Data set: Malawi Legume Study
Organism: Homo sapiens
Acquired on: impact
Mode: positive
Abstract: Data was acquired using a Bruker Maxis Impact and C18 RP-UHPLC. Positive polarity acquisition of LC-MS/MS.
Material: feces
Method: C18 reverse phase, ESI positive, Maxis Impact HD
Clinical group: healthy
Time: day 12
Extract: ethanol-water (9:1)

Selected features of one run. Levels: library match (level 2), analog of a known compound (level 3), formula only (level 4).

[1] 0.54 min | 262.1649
85.026 <7>
100.111 <5> = C6H14N+
127.034 <5>
141.116 <5>
144.062 <9>
146.979 <11>
162.076 <6> = C6H12NO4+
166.029 <7>
183.068 <5>
187.097 <5> = C9H15O4+ (C3H9NO lost)
199.037 <6>
202.081 <6>
204.114 <7>
213.266 <8>
221.071 <5>
233.013 <7>
235.147 <7>
242.108 <5>
244.082 <6>
244.153 <100> = C12H22NO4+ (H2O lost)
251.966 <7>
262.166 <92> = precursor
Assignment: Likely formula C12H23NO5 ([M+H]+, ion C12H24NO5+). Confidence 0.90.
Ranked candidates for C12H23NO5 [M+H]+: O=CC(NC1CCCCC1)C(O)C(O)C(O)CO 0.14 | none of these 0.86

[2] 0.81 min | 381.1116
119.969 <7>
121.958 <9>
122.094 <76> = C6H13NNa+
123.100 <6>
136.009 <8>
140.105 <10> = C6H15NNaO+
182.998 <7>
188.984 <6>
189.972 <17>
202.052 <100>
202.218 <6>
203.027 <8>
203.053 <22>
211.050 <6>
220.064 <47> = C8H14NO4S+
222.057 <7>
256.059 <5>
285.990 <7>
325.060 <7>
335.996 <14>
338.776 <8>
372.112 <6>
Assignment: Ion formula C12H26N2NaO6S2+; adduct and structure open. Confidence 0.96.

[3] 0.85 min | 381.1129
119.975 <3>
122.094 <56> = C6H13NNa+
137.983 <5>
140.106 <7>
188.998 <3>
202.017 <8> = C7H8NO4S+
202.051 <100>
203.055 <7>
204.048 <7>
220.061 <50> = C6H15NNaO4S+
Assignment: Ion formula C12H26N2NaO6S2+; adduct and structure open. Confidence 0.96.

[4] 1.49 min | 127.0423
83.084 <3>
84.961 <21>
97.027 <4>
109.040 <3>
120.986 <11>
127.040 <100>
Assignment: Unknown.

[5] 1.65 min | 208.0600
134.059 <4>
162.055 <100> = C9H8NO2+ (CH2O2 lost)
163.057 <7>
190.050 <16> = C10H8NO3+ (H2O lost)
208.058 <12> = precursor
Assignment: Likely formula C10H9NO4 ([M+H]+, ion C10H10NO4+). Confidence 0.97.
Ranked candidates for C10H9NO4 [M+H]+: 2-(6-hydroxy-2-oxo-1,3-dihydroindol-3-yl)acetic acid, O=C(O)CC1C(=O)Nc2cc(O)ccc21 0.08 | 2-(7-hydroxy-2-oxo-1,3-dihydroindol-3-yl)acetic acid, O=C(O)CC1C(=O)Nc2c(O)cccc21 0.07 | 2-(5-hydroxy-2-oxo-1,3-dihydroindol-3-yl)acetic acid, O=C(O)CC1C(=O)Nc2ccc(O)cc21 (in silico) 0.05 | none of these 0.80

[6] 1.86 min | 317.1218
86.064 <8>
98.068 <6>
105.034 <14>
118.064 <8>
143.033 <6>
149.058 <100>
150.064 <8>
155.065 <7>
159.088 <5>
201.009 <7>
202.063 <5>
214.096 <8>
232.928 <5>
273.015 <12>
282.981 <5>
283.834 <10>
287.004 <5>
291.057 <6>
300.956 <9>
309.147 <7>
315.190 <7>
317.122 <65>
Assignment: Not annotated.

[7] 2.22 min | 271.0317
92.050 <12> = C6H6N+ (piece *c1ccc(N)cc1)
108.045 <14> = C6H6NO+
116.029 <5>
156.011 <100> = C6H6NO2S+ (piece *S(=O)(=O)c1ccc(N)cc1)
157.015 <8>
158.007 <4>
269.174 <5>
271.032 <47> = precursor
Assignment: sulfamethizole, C9H10N4O2S2, [M+H]+, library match (level 2). SMILES Cc1nnc(NS(=O)(=O)c2ccc(N)cc2)s1

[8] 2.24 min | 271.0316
92.050 <9> = C6H6N+ (piece *c1ccc(N)cc1)
108.045 <14> = C6H6NO+
116.028 <4> = C3H6N3S+
156.011 <100> = C6H6NO2S+ (piece *S(=O)(=O)c1ccc(N)cc1)
157.014 <8>
271.031 <50> = precursor
Assignment: Neutral formula C9H10N4O2S2 ([M+H]+); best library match sulfamethizole, SMILES Cc1nnc(NS(=O)(=O)c2ccc(N)cc2)s1.

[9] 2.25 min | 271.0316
92.050 <11> = C6H6N+ (piece *c1ccc(N)cc1)
108.045 <14> = C6H6NO+
116.028 <4> = C3H6N3S+
156.011 <100> = C6H6NO2S+ (piece *S(=O)(=O)c1ccc(N)cc1)
157.015 <8>
271.031 <53> = precursor
Assignment: [M+H]+ of sulfamethizole (C9H10N4O2S2); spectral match. Cc1nnc(NS(=O)(=O)c2ccc(N)cc2)s1

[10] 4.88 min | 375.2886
95.086 <6> = C7H11+
102.051 <6>
107.085 <11> = C8H11+
109.104 <6>
136.007 <6>
145.091 <10>
147.115 <6>
149.130 <6>
161.133 <10> = C12H17+
163.152 <10>
173.132 <10> = C13H17+
187.153 <6>
242.016 <6>
247.030 <7>
261.055 <6>
263.200 <12> = C17H27O2+
268.882 <7>
270.256 <7>
334.978 <7>
339.279 <7>
357.279 <100> = C24H37O2+ (H2O lost)
358.280 <17>
Assignment: Ion formula C24H39O3+; adduct and structure open. Confidence 0.98.

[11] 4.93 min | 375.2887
105.046 <8>
110.105 <7>
135.116 <13>
143.089 <7>
147.116 <7> = C11H15+
153.087 <6>
159.118 <10> = C12H15+
162.137 <7>
179.018 <7>
185.134 <12>
200.094 <8>
203.178 <6> = C15H23+
209.159 <10>
211.150 <8>
217.190 <7>
243.221 <10>
275.201 <7> = C18H27O2+
321.261 <16>
339.267 <46> = C24H35O+ (2 H2O lost)
357.278 <100> = C24H37O2+ (H2O lost)
358.278 <25>
359.290 <14>
Assignment: Ion formula C24H39O3+; adduct and structure open. Confidence 0.99.

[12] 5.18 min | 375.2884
91.054 <7> = C7H7+
107.085 <8> = C8H11+
133.099 <7>
135.127 <7>
147.116 <10> = C11H15+
149.058 <8>
149.103 <6>
149.131 <6>
161.133 <8> = C12H17+
167.109 <8>
175.151 <9>
181.122 <13> = C11H17O2+
195.138 <7> = C12H19O2+
210.091 <6>
217.189 <7>
243.206 <8>
252.132 <6>
339.263 <11>
340.275 <8>
357.277 <100> = C24H37O2+ (H2O lost)
358.281 <27>
375.286 <7> = precursor
Assignment: Ion formula C24H39O3+; adduct and structure open. Class: Steroids and steroid derivatives. Confidence 0.99.

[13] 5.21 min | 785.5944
131.011 <10>
159.118 <6>
181.121 <9> = C11H17O2+
193.126 <12>
194.168 <9>
195.140 <8>
213.129 <7> = C15H17O+
219.140 <8>
357.278 <100> = C24H37O2+
358.283 <12>
363.027 <7>
375.288 <16> = C24H39O3+
376.309 <13>
393.086 <6>
429.219 <7>
439.957 <6>
461.061 <6>
491.027 <7>
576.976 <6>
591.144 <8>
650.632 <7>
696.974 <6>
Assignment: Ion formula C48H81O8+; adduct and structure open. Confidence 0.97.

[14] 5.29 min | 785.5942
149.136 <3>
175.146 <5>
194.995 <3>
195.152 <4>
215.176 <4>
221.154 <4>
243.209 <7>
340.264 <4>
356.087 <4>
357.280 <100> = C24H37O2+
358.281 <18>
375.294 <21>
376.284 <3>
413.239 <4>
425.294 <4>
586.838 <4>
592.858 <4>
605.041 <4>
767.546 <4>
767.590 <10>
768.579 <7>
785.592 <17> = precursor
Assignment: Ion formula C48H81O8+; adduct and structure open. Confidence 0.99.

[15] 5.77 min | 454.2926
133.102 <7> = C10H13+
167.954 <7>
185.142 <6>
190.952 <6>
192.167 <6>
222.991 <7>
228.992 <8>
237.238 <10>
275.266 <7>
282.289 <11>
283.284 <6>
311.263 <7>
313.272 <100> = C19H37O3+
314.275 <35>
314.847 <5>
319.039 <7>
320.978 <8>
363.697 <8>
393.234 <8>
411.227 <6>
451.377 <6>
454.295 <15> = precursor
Assignment: [M+H]+ of LPE 16:0, C21H44NO7P (rule-based lipid annotation).

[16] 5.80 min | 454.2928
82.947 <4>
85.100 <4>
109.096 <4>
124.120 <4>
225.047 <4>
230.157 <5>
282.278 <11> = C18H36NO+
284.282 <3>
303.235 <3>
313.275 <100> = C19H37O3+
314.278 <26>
315.274 <12>
330.210 <4>
390.748 <6>
392.189 <3>
395.252 <3>
403.684 <7>
436.274 <3>
452.327 <7>
454.294 <15> = precursor
Assignment: lysophosphatidylethanolamine; LPE 16:0; C21H44NO7P; [M+H]+. Branching and the place of the chain on the backbone are not determined.

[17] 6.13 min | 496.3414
86.095 <4>
104.107 <35> = C5H14NO+
125.002 <6>
138.982 <4>
173.019 <7>
184.074 <62>
197.117 <4> = C11H17O3+
201.147 <5>
310.176 <5> = C13H29NO5P+
313.270 <14>
399.285 <6> = C19H44O6P+ (C5H7NO lost)
415.255 <5>
416.255 <8> = C21H39NO5P+ (C3H12O2 lost)
433.266 <7>
451.272 <22>
452.279 <4> = C21H43NO7P+ (C3H8 lost)
452.315 <4> = C22H47NO6P+ (C2H4O lost)
453.222 <5>
478.345 <7>
479.339 <7>
494.320 <5>
496.343 <100> = precursor
Assignment: Fragments are those of a lysophosphatidylcholine. Mass fits LPC 16:0, C24H50NO7P, as [M+H]+.

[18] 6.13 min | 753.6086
135.116 <11> = C10H15+
149.129 <7>
151.119 <3>
163.147 <11> = C12H19+
169.123 <4>
175.145 <4>
177.164 <11> = C13H21+
189.164 <4> = C14H21+
195.138 <9> = C12H19O2+
196.134 <3>
217.199 <4>
223.170 <9> = C14H23O2+
235.171 <4>
263.201 <6> = C17H27O2+
323.280 <4>
341.286 <20> = C24H37O+
342.292 <5>
357.281 <3>
359.240 <3>
359.294 <100> = C24H39O2+
360.298 <25>
377.314 <3>
Assignment: Ion formula C48H81O6+; adduct and structure open. Confidence 1.00.

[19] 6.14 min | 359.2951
81.070 <10> = C6H9+
95.086 <11> = C7H11+
109.102 <9> = C8H13+
119.086 <5> = C9H11+
121.102 <13> = C9H13+
135.117 <23> = C10H15+
149.133 <21> = C11H17+
163.148 <13> = C12H19+
177.161 <8>
181.124 <7> = C11H17O2+
189.166 <5>
195.137 <12> = C12H19O2+
205.160 <6> = C14H21O+
209.152 <9>
235.169 <6> = C15H23O2+
245.226 <6> = C18H29+
249.185 <10> = C16H25O2+
263.200 <9> = C17H27O2+ (C7H12 lost)
277.218 <6> = C18H29O2+ (C6H10 lost)
323.272 <13> = C24H35+ (2 H2O lost)
341.286 <12> = C24H37O+ (H2O lost)
359.295 <100> = precursor
Assignment: Ion formula C24H39O2+; adduct and structure open. Confidence 1.00.

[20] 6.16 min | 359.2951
81.071 <12> = C6H9+
95.086 <14> = C7H11+
109.103 <8>
121.103 <10>
123.117 <6> = C9H15+
135.117 <18> = C10H15+
149.133 <23> = C11H17+
151.112 <6> = C10H15O+
163.149 <15> = C12H19+
177.164 <14> = C13H21+
181.122 <8> = C11H17O2+
189.164 <7> = C14H21+
195.138 <15> = C12H19O2+
203.179 <8> = C15H23+
209.155 <9> = C13H21O2+
221.152 <6> = C14H21O2+
245.227 <6> = C18H29+
249.185 <9> = C16H25O2+
263.201 <7> = C17H27O2+ (C7H12 lost)
323.273 <11> = C24H35+ (2 H2O lost)
341.283 <13> = C24H37O+ (H2O lost)
359.295 <100> = precursor
Assignment: Ion formula C24H39O2+; adduct and structure open. Confidence 1.00.
